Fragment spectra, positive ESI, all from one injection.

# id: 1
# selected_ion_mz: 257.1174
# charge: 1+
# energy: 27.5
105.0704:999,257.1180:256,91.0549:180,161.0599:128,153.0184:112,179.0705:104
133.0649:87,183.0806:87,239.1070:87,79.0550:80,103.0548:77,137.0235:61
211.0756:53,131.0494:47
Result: Likely formula C16H16O3 ([M+H]+, ion C16H17O3+). Confidence 0.92.
Fragment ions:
- 79.0550 = C6H7+ (C10H10O3 lost)
- 91.0549 = C7H7+ (C9H10O3 lost)
- 103.0548 = C8H7+ (C8H10O3 lost)
- 105.0704 = C8H9+ (C8H8O3 lost)
- 131.0494 = C9H7O+ (C7H10O2 lost)
- 133.0649 = C9H9O+ (C7H8O2 lost)
- 137.0235 = C7H5O3+ (C9H12 lost)
- 161.0599 = C10H9O2+ (C6H8O lost)
- 179.0705 = C10H11O3+ (C6H6 lost)
- 183.0806 = C13H11O+ (C3H6O2 lost)
- 211.0756 = C14H11O2+ (C2H6O lost)
- 239.1070 = C16H15O2+ (H2O lost)
- 257.1180 = precursor

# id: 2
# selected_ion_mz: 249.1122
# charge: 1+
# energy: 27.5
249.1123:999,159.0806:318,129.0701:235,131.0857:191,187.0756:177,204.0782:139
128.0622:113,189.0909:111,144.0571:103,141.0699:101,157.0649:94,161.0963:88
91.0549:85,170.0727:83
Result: Ion formula C14H17O4+; adduct and structure open. Confidence 1.00.
Fragment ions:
- 91.0549 = C7H7+ (C7H10O4 lost)
- 128.0622 = C10H8+•
- 129.0701 = C10H9+ (C4H8O4 lost)
- 131.0857 = C10H11+ (C4H6O4 lost)
- 141.0699 = C11H9+ (C3H8O4 lost)
- 144.0571 = C10H8O+•
- 157.0649 = C11H9O+ (C3H8O3 lost)
- 159.0806 = C11H11O+ (C3H6O3 lost)
- 161.0963 = C11H13O+ (C3H4O3 lost)
- 170.0727 = C12H10O+•
- 187.0756 = C12H11O2+ (C2H6O2 lost)
- 189.0909 = C12H13O2+ (C2H4O2 lost)
- 204.0782 = C12H12O3+•
- 249.1123 = precursor

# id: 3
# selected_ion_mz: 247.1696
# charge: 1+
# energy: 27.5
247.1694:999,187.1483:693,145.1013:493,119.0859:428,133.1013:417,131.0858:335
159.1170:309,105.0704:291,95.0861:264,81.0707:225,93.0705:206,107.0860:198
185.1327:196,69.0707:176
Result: Ion formula C16H23O2+; adduct and structure open. Confidence 1.00.
Fragment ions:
- 69.0707 = C5H9+ (C11H14O2 lost)
- 81.0707 = C6H9+ (C10H14O2 lost)
- 93.0705 = C7H9+ (C9H14O2 lost)
- 95.0861 = C7H11+ (C9H12O2 lost)
- 105.0704 = C8H9+ (C8H14O2 lost)
- 107.0860 = C8H11+ (C8H12O2 lost)
- 119.0859 = C9H11+ (C7H12O2 lost)
- 131.0858 = C10H11+ (C6H12O2 lost)
- 133.1013 = C10H13+ (C6H10O2 lost)
- 145.1013 = C11H13+ (C5H10O2 lost)
- 159.1170 = C12H15+ (C4H8O2 lost)
- 185.1327 = C14H17+ (C2H6O2 lost)
- 187.1483 = C14H19+ (C2H4O2 lost)
- 247.1694 = precursor

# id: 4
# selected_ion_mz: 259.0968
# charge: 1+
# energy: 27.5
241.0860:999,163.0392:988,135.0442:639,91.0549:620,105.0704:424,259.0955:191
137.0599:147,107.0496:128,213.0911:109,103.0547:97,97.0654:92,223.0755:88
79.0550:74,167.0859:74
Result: Ion formula C15H15O4+; adduct and structure open. Confidence 1.00.
Fragment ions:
- 79.0550 = C6H7+ (C9H8O4 lost)
- 91.0549 = C7H7+ (C8H8O4 lost)
- 97.0654 = C6H9O+ (C9H6O3 lost)
- 103.0547 = C8H7+ (C7H8O4 lost)
- 105.0704 = C8H9+ (C7H6O4 lost)
- 107.0496 = C7H7O+ (C8H8O3 lost)
- 135.0442 = C8H7O2+ (C7H8O2 lost)
- 137.0599 = C8H9O2+ (C7H6O2 lost)
- 163.0392 = C9H7O3+ (C6H8O lost)
- 167.0859 = C13H11+ (C2H4O4 lost)
- 213.0911 = C14H13O2+ (CH2O2 lost)
- 223.0755 = C15H11O2+ (2 H2O lost)
- 241.0860 = C15H13O3+ (H2O lost)
- 259.0955 = precursor

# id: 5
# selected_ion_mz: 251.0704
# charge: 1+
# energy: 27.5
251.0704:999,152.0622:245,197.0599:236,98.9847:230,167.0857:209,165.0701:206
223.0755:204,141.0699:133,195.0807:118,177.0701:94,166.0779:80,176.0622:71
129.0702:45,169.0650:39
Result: Ion formula C16H11O3+; adduct and structure open. Confidence 1.00.
Fragment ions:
- 152.0622 = C12H8+•
- 165.0701 = C13H9+ (C3H2O3 lost)
- 166.0779 = C13H10+•
- 167.0857 = C13H11+ (C3O3 lost)
- 169.0650 = C12H9O+ (C4H2O2 lost)
- 176.0622 = C14H8+•
- 177.0701 = C14H9+ (C2H2O3 lost)
- 195.0807 = C14H11O+ (C2O2 lost)
- 197.0599 = C13H9O2+ (C3H2O lost)
- 223.0755 = C15H11O2+ (CO lost)
- 251.0704 = precursor

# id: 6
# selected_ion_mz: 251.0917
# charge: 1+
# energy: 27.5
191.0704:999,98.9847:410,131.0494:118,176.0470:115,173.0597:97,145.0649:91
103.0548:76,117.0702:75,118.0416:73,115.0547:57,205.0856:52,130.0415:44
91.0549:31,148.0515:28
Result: Ion formula C13H15O5+; adduct and structure open. Confidence 0.99.
Fragment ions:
- 103.0548 = C8H7+ (C5H8O5 lost)
- 115.0547 = C9H7+ (C4H8O5 lost)
- 117.0702 = C9H9+ (C4H6O5 lost)
- 131.0494 = C9H7O+ (C4H8O4 lost)
- 145.0649 = C10H9O+ (C3H6O4 lost)
- 173.0597 = C11H9O2+ (C2H6O3 lost)
- 176.0470 = C10H8O3+•
- 191.0704 = C11H11O3+ (C2H4O2 lost)
- 205.0856 = C12H13O3+ (CH2O2 lost)
Possible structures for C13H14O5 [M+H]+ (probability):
- Penicifuran B, COc1cc(O)cc2c(COC(C)=O)c(C)oc12: 34%
- 5-(4-hydroxy-3,5-dimethoxyphenyl)penta-2,4-dienoic acid, COc1cc(C=CC=CC(=O)O)cc(OC)c1O: 5%
- other: 61%

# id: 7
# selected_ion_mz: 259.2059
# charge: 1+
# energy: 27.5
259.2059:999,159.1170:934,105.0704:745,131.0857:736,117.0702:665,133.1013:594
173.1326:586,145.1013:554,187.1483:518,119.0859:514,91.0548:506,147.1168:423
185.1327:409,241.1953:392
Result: Ion formula C18H27O+; adduct and structure open. Likely class: Fatty Acyls. Confidence 1.00.
Fragment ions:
- 91.0548 = C7H7+ (C11H20O lost)
- 105.0704 = C8H9+ (C10H18O lost)
- 117.0702 = C9H9+ (C9H18O lost)
- 119.0859 = C9H11+ (C9H16O lost)
- 131.0857 = C10H11+ (C8H16O lost)
- 133.1013 = C10H13+ (C8H14O lost)
- 145.1013 = C11H13+ (C7H14O lost)
- 147.1168 = C11H15+ (C7H12O lost)
- 159.1170 = C12H15+ (C6H12O lost)
- 173.1326 = C13H17+ (C5H10O lost)
- 185.1327 = C14H17+ (C4H10O lost)
- 187.1483 = C14H19+ (C4H8O lost)
- 241.1953 = C18H25+ (H2O lost)
- 259.2059 = precursor

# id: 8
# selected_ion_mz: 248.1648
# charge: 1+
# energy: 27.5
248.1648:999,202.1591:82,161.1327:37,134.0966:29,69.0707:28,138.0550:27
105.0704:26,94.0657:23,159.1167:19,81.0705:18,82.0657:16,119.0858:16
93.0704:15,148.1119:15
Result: Likely formula C15H21NO2 ([M+H]+, ion C15H22NO2+). Confidence 0.84.
Fragment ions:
- 69.0707 = C5H9+ (C10H13NO2 lost)
- 81.0705 = C6H9+ (C9H13NO2 lost)
- 82.0657 = C5H8N+ (C10H14O2 lost)
- 93.0704 = C7H9+ (C8H13NO2 lost)
- 94.0657 = C6H8N+ (C9H14O2 lost)
- 105.0704 = C8H9+ (C7H13NO2 lost)
- 119.0858 = C9H11+ (C6H11NO2 lost)
- 134.0966 = C9H12N+ (C6H10O2 lost)
- 138.0550 = C7H8NO2+ (C8H14 lost)
- 148.1119 = C10H14N+ (C5H8O2 lost)
- 159.1167 = C12H15+ (C3H7NO2 lost)
- 161.1327 = C12H17+ (C3H5NO2 lost)
- 202.1591 = C14H20N+ (CH2O2 lost)
- 248.1648 = precursor
Possible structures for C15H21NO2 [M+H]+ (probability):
- CC(C)=C1CCC23C=NC(C2)C(C(=O)O)CCC13: 5%
- CC(C)=CCCC(C)=Cc1c[nH]c(C(=O)O)c1C: 4%
- Pyrrolostatin, CC(C)=CCCC(C)=CCc1c[nH]c(C(=O)O)c1: 3%
- other: 88%

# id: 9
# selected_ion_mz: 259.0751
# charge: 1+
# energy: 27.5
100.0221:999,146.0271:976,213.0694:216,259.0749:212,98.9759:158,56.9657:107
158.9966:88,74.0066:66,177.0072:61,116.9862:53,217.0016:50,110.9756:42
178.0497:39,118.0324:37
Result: Ion formula C10H15N2O4S+; adduct and structure open. Likely class: Carboxylic acids and derivatives. Confidence 0.99.
Fragment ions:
- 74.0066 = C2H4NS+ (C8H11NO4 lost)
- 100.0221 = C4H6NS+ (C6H9NO4 lost)
- 110.9756 = CH3O4S+ (C9H12N2 lost)
- 146.0271 = C5H8NO2S+ (C5H7NO2 lost)
- 213.0694 = C9H13N2O2S+ (CH2O2 lost)
- 259.0749 = precursor

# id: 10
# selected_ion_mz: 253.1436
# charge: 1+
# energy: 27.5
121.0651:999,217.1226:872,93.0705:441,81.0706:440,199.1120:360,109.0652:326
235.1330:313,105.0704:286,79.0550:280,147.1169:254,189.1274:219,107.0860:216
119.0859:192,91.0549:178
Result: Ion formula C14H21O4+; adduct and structure open. Confidence 1.00.
Fragment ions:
- 79.0550 = C6H7+ (C8H14O4 lost)
- 81.0706 = C6H9+ (C8H12O4 lost)
- 91.0549 = C7H7+ (C7H14O4 lost)
- 93.0705 = C7H9+ (C7H12O4 lost)
- 105.0704 = C8H9+ (C6H12O4 lost)
- 107.0860 = C8H11+ (C6H10O4 lost)
- 109.0652 = C7H9O+ (C7H12O3 lost)
- 119.0859 = C9H11+ (C5H10O4 lost)
- 121.0651 = C8H9O+ (C6H12O3 lost)
- 147.1169 = C11H15+ (C3H6O4 lost)
- 189.1274 = C13H17O+ (CH2O2 + H2O lost)
- 199.1120 = C14H15O+ (3 H2O lost)
- 217.1226 = C14H17O2+ (2 H2O lost)
- 235.1330 = C14H19O3+ (H2O lost)

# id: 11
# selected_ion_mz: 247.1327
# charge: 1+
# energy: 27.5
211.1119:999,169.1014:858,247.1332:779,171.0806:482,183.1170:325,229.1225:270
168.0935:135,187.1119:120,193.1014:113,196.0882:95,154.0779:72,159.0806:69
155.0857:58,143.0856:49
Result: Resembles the [M+H]+ spectrum of 8-hydroxy-3-(4-oxopentyl)-3,4-dihydroisochromen-1-one (CC(=O)CCCC1Cc2cccc(O)c2C(=O)O1, m/z 249.1121); the precursor differs by +CH2 -O. That gives C15H18O3 ([M+H]+). The link is tentative.
Fragment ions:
- 143.0856 = C11H11+ (C4H8O3 lost)
- 155.0857 = C12H11+ (C3H8O3 lost)
- 168.0935 = C13H12+•
- 169.1014 = C13H13+ (C2H6O3 lost)
- 171.0806 = C12H11O+ (C3H8O2 lost)
- 183.1170 = C14H15+ (CH2O2 + H2O lost)
- 187.1119 = C13H15O+ (C2H4O2 lost)
- 193.1014 = C15H13+ (3 H2O lost)
- 211.1119 = C15H15O+ (2 H2O lost)
- 229.1225 = C15H17O2+ (H2O lost)
- 247.1332 = precursor

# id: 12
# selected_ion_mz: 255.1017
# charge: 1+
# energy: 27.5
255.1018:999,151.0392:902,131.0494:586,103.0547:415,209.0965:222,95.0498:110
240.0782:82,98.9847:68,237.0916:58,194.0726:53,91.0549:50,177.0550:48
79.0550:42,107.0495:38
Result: Likely formula C16H14O3 ([M+H]+, ion C16H15O3+). Likely class: Linear 1,3-diarylpropanoids. Confidence 0.96.
Fragment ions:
- 79.0550 = C6H7+ (C10H8O3 lost)
- 91.0549 = C7H7+ (C9H8O3 lost)
- 95.0498 = C6H7O+ (C10H8O2 lost)
- 103.0547 = C8H7+ (C8H8O3 lost)
- 107.0495 = C7H7O+ (C9H8O2 lost)
- 131.0494 = C9H7O+ (C7H8O2 lost)
- 151.0392 = C8H7O3+ (C8H8 lost)
- 177.0550 = C10H9O3+ (C6H6 lost)
- 209.0965 = C15H13O+ (CH2O2 lost)
- 237.0916 = C16H13O2+ (H2O lost)
- 255.1018 = precursor

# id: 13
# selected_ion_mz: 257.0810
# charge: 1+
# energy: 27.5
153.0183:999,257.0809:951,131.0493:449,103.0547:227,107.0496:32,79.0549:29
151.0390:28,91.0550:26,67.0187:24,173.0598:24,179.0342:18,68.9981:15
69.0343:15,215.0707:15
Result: Putatively Pinocembrin (C15H12O4, [M+H]+): O=C1CC(c2ccccc2)Oc2cc(O)cc(O)c21.
Fragment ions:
- 67.0187 = C4H3O+ (C11H10O3 lost)
- 68.9981 = C3HO2+ (C12H12O2 lost)
- 69.0343 = C4H5O+ (C11H8O3 lost)
- 79.0549 = C6H7+ (C9H6O4 lost)
- 91.0550 = C7H7+ benzyl/tropylium
- 103.0547 = C8H7+ (C7H6O4 lost)
- 107.0496 = C7H7O+ (C8H6O3 lost)
- 131.0493 = C9H7O+ (C6H6O3 lost)
- 151.0390 = C8H7O3+ (C7H6O lost)
- 153.0183 = C7H5O4+ (C8H8 lost)
- 173.0598 = C11H9O2+ (C4H4O2 lost)
- 179.0342 = C9H7O4+ (C6H6 lost)
- 215.0707 = C13H11O3+ (C2H2O lost)
- 257.0809 = precursor

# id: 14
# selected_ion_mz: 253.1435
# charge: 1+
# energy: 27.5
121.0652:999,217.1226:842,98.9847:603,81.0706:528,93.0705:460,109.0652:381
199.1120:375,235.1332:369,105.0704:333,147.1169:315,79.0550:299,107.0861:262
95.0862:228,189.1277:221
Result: Ion formula C14H21O4+; adduct and structure open. Confidence 1.00.
Fragment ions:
- 79.0550 = C6H7+ (C8H14O4 lost)
- 81.0706 = C6H9+ (C8H12O4 lost)
- 93.0705 = C7H9+ (C7H12O4 lost)
- 95.0862 = C7H11+ (C7H10O4 lost)
- 105.0704 = C8H9+ (C6H12O4 lost)
- 107.0861 = C8H11+ (C6H10O4 lost)
- 109.0652 = C7H9O+ (C7H12O3 lost)
- 121.0652 = C8H9O+ (C6H12O3 lost)
- 147.1169 = C11H15+ (C3H6O4 lost)
- 189.1277 = C13H17O+ (CH2O2 + H2O lost)
- 199.1120 = C14H15O+ (3 H2O lost)
- 217.1226 = C14H17O2+ (2 H2O lost)
- 235.1332 = C14H19O3+ (H2O lost)

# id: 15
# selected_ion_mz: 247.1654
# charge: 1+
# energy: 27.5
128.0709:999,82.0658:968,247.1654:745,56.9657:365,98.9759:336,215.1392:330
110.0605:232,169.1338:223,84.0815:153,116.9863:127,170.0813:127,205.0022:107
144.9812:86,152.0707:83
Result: Ion formula C11H23N2O4+; adduct and structure open. Confidence 0.90.
Fragment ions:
- 82.0658 = C5H8N+ (C6H15NO4 lost)
- 84.0815 = C5H10N+ (C6H13NO4 lost)
- 110.0605 = C6H8NO+ (C5H15NO3 lost)
- 128.0709 = C6H10NO2+ (C5H13NO2 lost)
- 152.0707 = C8H10NO2+ (C3H13NO2 lost)
- 169.1338 = C9H17N2O+ (C2H6O3 lost)
- 170.0813 = C8H12NO3+ (C3H11NO lost)
- 215.1392 = C10H19N2O3+ (CH4O lost)
- 247.1654 = precursor

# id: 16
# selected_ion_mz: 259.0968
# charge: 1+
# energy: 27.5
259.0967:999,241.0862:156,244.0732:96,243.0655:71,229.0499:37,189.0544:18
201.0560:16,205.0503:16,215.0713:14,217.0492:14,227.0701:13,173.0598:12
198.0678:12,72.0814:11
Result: Likely formula C15H14O4 ([M+H]+, ion C15H15O4+). Likely class: Benzopyrans. Confidence 0.95.
Fragment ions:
- 173.0598 = C11H9O2+ (C4H6O2 lost)
- 189.0544 = C11H9O3+ (C4H6O lost)
- 205.0503 = C11H9O4+ (C4H6 lost)
- 215.0713 = C13H11O3+ (C2H4O lost)
- 217.0492 = C12H9O4+ (C3H6 lost)
- 227.0701 = C14H11O3+ (CH4O lost)
- 229.0499 = C13H9O4+ (C2H6 lost)
- 241.0862 = C15H13O3+ (H2O lost)
- 243.0655 = C14H11O4+ (CH4 lost)
- 244.0732 = C14H12O4+•
- 259.0967 = precursor

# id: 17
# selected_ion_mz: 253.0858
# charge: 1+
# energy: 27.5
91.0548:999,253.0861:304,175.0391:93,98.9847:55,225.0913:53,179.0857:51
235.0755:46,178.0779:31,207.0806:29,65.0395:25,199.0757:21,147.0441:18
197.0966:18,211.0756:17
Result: Ion formula C16H13O3+; adduct and structure open. Confidence 1.00.
Fragment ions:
- 91.0548 = C7H7+ (C9H6O3 lost)
- 175.0391 = C10H7O3+ (C6H6 lost)
- 179.0857 = C14H11+ (C2H2O3 lost)
- 225.0913 = C15H13O2+ (CO lost)
- 235.0755 = C16H11O2+ (H2O lost)
- 253.0861 = precursor

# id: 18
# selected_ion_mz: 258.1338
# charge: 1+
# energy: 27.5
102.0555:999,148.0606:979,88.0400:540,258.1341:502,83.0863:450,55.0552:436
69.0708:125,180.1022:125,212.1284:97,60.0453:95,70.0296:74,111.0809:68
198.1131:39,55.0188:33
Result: Ion formula C12H20NO5+; adduct and structure open. Likely class: Carboxylic acids and derivatives. Confidence 1.00.
Fragment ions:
- 55.0552 = C4H7+
- 60.0453 = C2H6NO+ (C10H14O4 lost)
- 69.0708 = C5H9+ (C7H11NO5 lost)
- 70.0296 = C3H4NO+ (C9H16O4 lost)
- 83.0863 = C6H11+ (C6H9NO5 lost)
- 88.0400 = C3H6NO2+ (C9H14O3 lost)
- 102.0555 = C4H8NO2+ (C8H12O3 lost)
- 111.0809 = C7H11O+ (C5H9NO4 lost)
- 148.0606 = C5H10NO4+ (C7H10O lost)
- 180.1022 = C10H14NO2+ (C2H6O3 lost)
- 212.1284 = C11H18NO3+ (CH2O2 lost)
- 258.1341 = precursor

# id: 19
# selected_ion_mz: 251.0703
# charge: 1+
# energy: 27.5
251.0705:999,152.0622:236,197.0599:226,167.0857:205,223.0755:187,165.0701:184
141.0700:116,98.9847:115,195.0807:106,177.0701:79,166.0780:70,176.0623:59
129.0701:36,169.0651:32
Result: Ion formula C16H11O3+; adduct and structure open. Confidence 1.00.
Fragment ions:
- 152.0622 = C12H8+•
- 165.0701 = C13H9+ (C3H2O3 lost)
- 166.0780 = C13H10+•
- 167.0857 = C13H11+ (C3O3 lost)
- 169.0651 = C12H9O+ (C4H2O2 lost)
- 176.0623 = C14H8+•
- 177.0701 = C14H9+ (C2H2O3 lost)
- 195.0807 = C14H11O+ (C2O2 lost)
- 197.0599 = C13H9O2+ (C3H2O lost)
- 223.0755 = C15H11O2+ (CO lost)
- 251.0705 = precursor

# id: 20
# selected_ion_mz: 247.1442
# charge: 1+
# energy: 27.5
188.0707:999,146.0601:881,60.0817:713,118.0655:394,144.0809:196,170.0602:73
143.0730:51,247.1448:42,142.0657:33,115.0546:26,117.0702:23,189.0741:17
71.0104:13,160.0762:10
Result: Putatively Hypaphorine (C14H18N2O2, [M+H]+): C[N+](C)(C)C(Cc1c[nH]c2ccccc12)C(=O)[O-].
Fragment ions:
- 60.0817 = C3H10N+ protonated trimethylamine
- 115.0546 = C9H7+ (C5H12N2O2 lost)
- 117.0702 = C9H9+ (C5H10N2O2 lost)
- 118.0655 = C8H8N+ (C6H11NO2 lost)
- 142.0657 = C10H8N+ (C4H11NO2 lost)
- 144.0809 = C10H10N+ (C4H9NO2 lost)
- 146.0601 = C9H8NO+ (C5H11NO lost)
- 160.0762 = C10H10NO+ (C4H9NO lost)
- 170.0602 = C11H8NO+ (C3H11NO lost)
- 188.0707 = C11H10NO2+ (C3H9N lost)
- 247.1448 = precursor

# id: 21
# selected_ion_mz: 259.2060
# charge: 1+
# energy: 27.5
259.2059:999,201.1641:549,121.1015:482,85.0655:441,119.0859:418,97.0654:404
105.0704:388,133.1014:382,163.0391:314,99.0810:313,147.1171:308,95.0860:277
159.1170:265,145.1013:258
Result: Ion formula C18H27O+; adduct and structure open. Confidence 1.00.
Fragment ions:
- 85.0655 = C5H9O+ (C13H18 lost)
- 95.0860 = C7H11+ (C11H16O lost)
- 97.0654 = C6H9O+ (C12H18 lost)
- 99.0810 = C6H11O+ (C12H16 lost)
- 105.0704 = C8H9+ (C10H18O lost)
- 119.0859 = C9H11+ (C9H16O lost)
- 121.1015 = C9H13+ (C9H14O lost)
- 133.1014 = C10H13+ (C8H14O lost)
- 145.1013 = C11H13+ (C7H14O lost)
- 147.1171 = C11H15+ (C7H12O lost)
- 159.1170 = C12H15+ (C6H12O lost)
- 201.1641 = C15H21+ (C3H6O lost)
- 259.2059 = precursor

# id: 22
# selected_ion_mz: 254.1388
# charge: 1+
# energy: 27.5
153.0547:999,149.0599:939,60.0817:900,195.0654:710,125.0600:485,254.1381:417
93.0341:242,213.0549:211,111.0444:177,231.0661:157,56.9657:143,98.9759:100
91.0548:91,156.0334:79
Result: Ion formula C13H20NO4+; adduct and structure open. Likely class: Carboxylic acids and derivatives. Confidence 1.00.
Fragment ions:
- 60.0817 = C3H10N+ (C10H10O4 lost)
- 91.0548 = C7H7+ (C6H13NO4 lost)
- 93.0341 = C6H5O+ (C7H15NO3 lost)
- 111.0444 = C6H7O2+ (C7H13NO2 lost)
- 125.0600 = C7H9O2+ (C6H11NO2 lost)
- 149.0599 = C9H9O2+ (C4H11NO2 lost)
- 153.0547 = C8H9O3+ (C5H11NO lost)
- 195.0654 = C10H11O4+ (C3H9N lost)
- 254.1381 = precursor

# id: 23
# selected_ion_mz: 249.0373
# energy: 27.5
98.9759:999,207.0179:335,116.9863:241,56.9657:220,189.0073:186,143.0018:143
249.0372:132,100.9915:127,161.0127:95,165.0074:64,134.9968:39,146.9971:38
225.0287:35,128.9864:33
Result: Not annotated.

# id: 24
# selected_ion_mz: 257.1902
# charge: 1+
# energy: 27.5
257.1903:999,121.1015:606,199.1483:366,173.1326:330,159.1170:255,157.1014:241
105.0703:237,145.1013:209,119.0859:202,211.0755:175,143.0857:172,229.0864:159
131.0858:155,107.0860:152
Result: Ion formula C18H25O+; adduct and structure open. Likely class: Prenol lipids. Confidence 1.00.
Fragment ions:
- 105.0703 = C8H9+ (C10H16O lost)
- 107.0860 = C8H11+ (C10H14O lost)
- 119.0859 = C9H11+ (C9H14O lost)
- 121.1015 = C9H13+ (C9H12O lost)
- 131.0858 = C10H11+ (C8H14O lost)
- 143.0857 = C11H11+ (C7H14O lost)
- 145.1013 = C11H13+ (C7H12O lost)
- 157.1014 = C12H13+ (C6H12O lost)
- 159.1170 = C12H15+ (C6H10O lost)
- 173.1326 = C13H17+ (C5H8O lost)
- 199.1483 = C15H19+ (C3H6O lost)
- 257.1903 = precursor

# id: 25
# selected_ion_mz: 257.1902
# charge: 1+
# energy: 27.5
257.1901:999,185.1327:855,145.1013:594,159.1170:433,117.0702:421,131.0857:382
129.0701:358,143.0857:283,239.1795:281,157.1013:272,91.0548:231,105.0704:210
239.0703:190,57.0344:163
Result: Ion formula C18H25O+; adduct and structure open. Confidence 1.00.
Fragment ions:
- 57.0344 = C3H5O+
- 91.0548 = C7H7+ (C11H18O lost)
- 105.0704 = C8H9+ (C10H16O lost)
- 117.0702 = C9H9+ (C9H16O lost)
- 129.0701 = C10H9+ (C8H16O lost)
- 131.0857 = C10H11+ (C8H14O lost)
- 143.0857 = C11H11+ (C7H14O lost)
- 145.1013 = C11H13+ (C7H12O lost)
- 157.1013 = C12H13+ (C6H12O lost)
- 159.1170 = C12H15+ (C6H10O lost)
- 185.1327 = C14H17+ (C4H8O lost)
- 239.1795 = C18H23+ (H2O lost)
- 257.1901 = precursor

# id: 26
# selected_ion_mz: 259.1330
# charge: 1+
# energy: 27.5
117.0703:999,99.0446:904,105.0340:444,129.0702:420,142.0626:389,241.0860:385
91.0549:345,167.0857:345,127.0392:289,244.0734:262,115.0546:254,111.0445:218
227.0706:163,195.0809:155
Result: Ion formula C16H19O3+; adduct and structure open. Confidence 0.98.
Fragment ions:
- 91.0549 = C7H7+ (C9H12O3 lost)
- 99.0446 = C5H7O2+ (C11H12O lost)
- 105.0340 = C7H5O+ (C9H14O2 lost)
- 111.0445 = C6H7O2+ (C10H12O lost)
- 115.0546 = C9H7+ (C7H12O3 lost)
- 117.0703 = C9H9+ (C7H10O3 lost)
- 127.0392 = C6H7O3+ (C10H12 lost)
- 129.0702 = C10H9+ (C6H10O3 lost)
- 167.0857 = C13H11+ (C3H8O3 lost)
- 195.0809 = C14H11O+ (C2H8O2 lost)

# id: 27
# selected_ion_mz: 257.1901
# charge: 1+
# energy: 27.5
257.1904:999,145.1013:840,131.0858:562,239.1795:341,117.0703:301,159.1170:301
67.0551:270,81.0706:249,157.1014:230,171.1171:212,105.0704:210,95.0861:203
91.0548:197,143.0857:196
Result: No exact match. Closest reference: Androsterone, CC12CCC3C(CCC4CC(O)CCC43C)C1CCC2=O ([M+H-H2O]+ 273.2213), shifted by -16.0313 (-CH4). Ion formula C18H25O+. Treat the relationship as a lead only.
Fragment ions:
- 67.0551 = C5H7+ (C13H18O lost)
- 81.0706 = C6H9+ (C12H16O lost)
- 91.0548 = C7H7+ (C11H18O lost)
- 95.0861 = C7H11+ (C11H14O lost)
- 105.0704 = C8H9+ (C10H16O lost)
- 117.0703 = C9H9+ (C9H16O lost)
- 131.0858 = C10H11+ (C8H14O lost)
- 143.0857 = C11H11+ (C7H14O lost)
- 145.1013 = C11H13+ (C7H12O lost)
- 157.1014 = C12H13+ (C6H12O lost)
- 159.1170 = C12H15+ (C6H10O lost)
- 171.1171 = C13H15+ (C5H10O lost)
- 239.1795 = C18H23+ (H2O lost)
- 257.1904 = precursor

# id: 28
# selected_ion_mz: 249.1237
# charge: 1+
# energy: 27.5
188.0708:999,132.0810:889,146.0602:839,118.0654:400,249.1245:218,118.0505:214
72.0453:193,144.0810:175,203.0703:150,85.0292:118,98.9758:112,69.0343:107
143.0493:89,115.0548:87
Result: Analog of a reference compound (CCCNC(Cc1c[nH]c2ccccc12)C(=O)O); mass difference +1.9793, +O -CH2. That gives C13H16N2O3 ([M+H]+). The scaffold is a hypothesis.
Fragment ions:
- 72.0453 = C3H6NO+ (C10H11NO2 lost)
- 118.0505 = C4H8NO3+ (C9H9N lost)
- 118.0654 = C8H8N+ (C5H9NO3 lost)
- 132.0810 = C9H10N+ (C4H7NO3 lost)
- 144.0810 = C10H10N+ (C3H7NO3 lost)
- 146.0602 = C9H8NO+ (C4H9NO2 lost)
- 188.0708 = C11H10NO2+ (C2H7NO lost)
- 249.1245 = precursor

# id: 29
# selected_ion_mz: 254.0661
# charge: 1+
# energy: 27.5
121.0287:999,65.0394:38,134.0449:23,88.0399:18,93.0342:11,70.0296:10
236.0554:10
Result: Ion formula C11H12NO6+; adduct and structure open. Confidence 1.00.
Fragment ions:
- 121.0287 = C7H5O2+ (C4H7NO4 lost)

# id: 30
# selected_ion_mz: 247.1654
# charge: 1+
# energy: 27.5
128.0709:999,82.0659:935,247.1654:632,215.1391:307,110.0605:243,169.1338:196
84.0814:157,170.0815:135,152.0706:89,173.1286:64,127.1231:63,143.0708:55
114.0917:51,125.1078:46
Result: Ion formula C11H23N2O4+; adduct and structure open. Confidence 0.90.
Fragment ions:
- 82.0659 = C5H8N+ (C6H15NO4 lost)
- 84.0814 = C5H10N+ (C6H13NO4 lost)
- 110.0605 = C6H8NO+ (C5H15NO3 lost)
- 114.0917 = C6H12NO+ (C5H11NO3 lost)
- 125.1078 = C7H13N2+ (C4H10O4 lost)
- 127.1231 = C7H15N2+ (C4H8O4 lost)
- 128.0709 = C6H10NO2+ (C5H13NO2 lost)
- 143.0708 = C7H11O3+ (C4H12N2O lost)
- 152.0706 = C8H10NO2+ (C3H13NO2 lost)
- 169.1338 = C9H17N2O+ (C2H6O3 lost)
- 170.0815 = C8H12NO3+ (C3H11NO lost)
- 173.1286 = C8H17N2O2+ (C3H6O2 lost)
- 215.1391 = C10H19N2O3+ (CH4O lost)
- 247.1654 = precursor

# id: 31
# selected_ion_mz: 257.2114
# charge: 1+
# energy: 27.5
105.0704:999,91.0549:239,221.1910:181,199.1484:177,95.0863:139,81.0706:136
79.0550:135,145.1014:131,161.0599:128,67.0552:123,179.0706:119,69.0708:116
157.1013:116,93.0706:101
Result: Ion formula C15H29O3+; adduct and structure open. Confidence 0.96.
Fragment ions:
- 67.0552 = C5H7+ (C10H22O3 lost)
- 69.0708 = C5H9+ (C10H20O3 lost)
- 79.0550 = C6H7+ (C9H22O3 lost)
- 81.0706 = C6H9+ (C9H20O3 lost)
- 91.0549 = C7H7+ (C8H22O3 lost)
- 93.0706 = C7H9+ (C8H20O3 lost)
- 95.0863 = C7H11+ (C8H18O3 lost)
- 105.0704 = C8H9+ (C7H20O3 lost)
- 221.1910 = C15H25O+ (2 H2O lost)

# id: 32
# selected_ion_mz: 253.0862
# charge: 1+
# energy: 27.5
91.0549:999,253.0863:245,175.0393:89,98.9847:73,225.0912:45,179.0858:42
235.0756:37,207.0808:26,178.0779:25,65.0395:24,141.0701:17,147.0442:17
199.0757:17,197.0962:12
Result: Ion formula C16H13O3+; adduct and structure open. Confidence 1.00.
Fragment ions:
- 91.0549 = C7H7+ (C9H6O3 lost)
- 175.0393 = C10H7O3+ (C6H6 lost)
- 179.0858 = C14H11+ (C2H2O3 lost)
- 225.0912 = C15H13O2+ (CO lost)
- 253.0863 = precursor

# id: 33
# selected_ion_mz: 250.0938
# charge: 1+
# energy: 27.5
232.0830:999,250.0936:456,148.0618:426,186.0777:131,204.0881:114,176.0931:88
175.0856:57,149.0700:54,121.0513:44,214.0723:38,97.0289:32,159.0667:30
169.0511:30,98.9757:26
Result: Likely formula C10H11N5O3 ([M+H]+, ion C10H12N5O3+). Confidence 0.95.
Fragment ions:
- 121.0513 = C5H5N4+ (C5H7NO3 lost)
- 148.0618 = C6H6N5+ (C4H6O3 lost)
- 176.0931 = C8H10N5+ (C2H2O3 lost)
- 186.0777 = C9H8N5+ (CH2O2 + H2O lost)
- 204.0881 = C9H10N5O+ (CH2O2 lost)
- 232.0830 = C10H10N5O2+ (H2O lost)
- 250.0936 = precursor
Possible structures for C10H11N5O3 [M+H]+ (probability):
- O=C(O)C(=CCNc1ncnc2nc[nH]c12)CO (in silico): 8%
- 8,5'-Cyclo-2'-deoxyadenosine, Nc1ncnc2c1nc1n2C2CC(O)C(O2)C1O: 6%
- other: 86%

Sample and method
Source given for the study: Amorpha fruticosa
Mass spectrometer: Q Exactive
Data set: Reference metabolome of Amorpha fruticosa, several tissues, redundant spectra removed
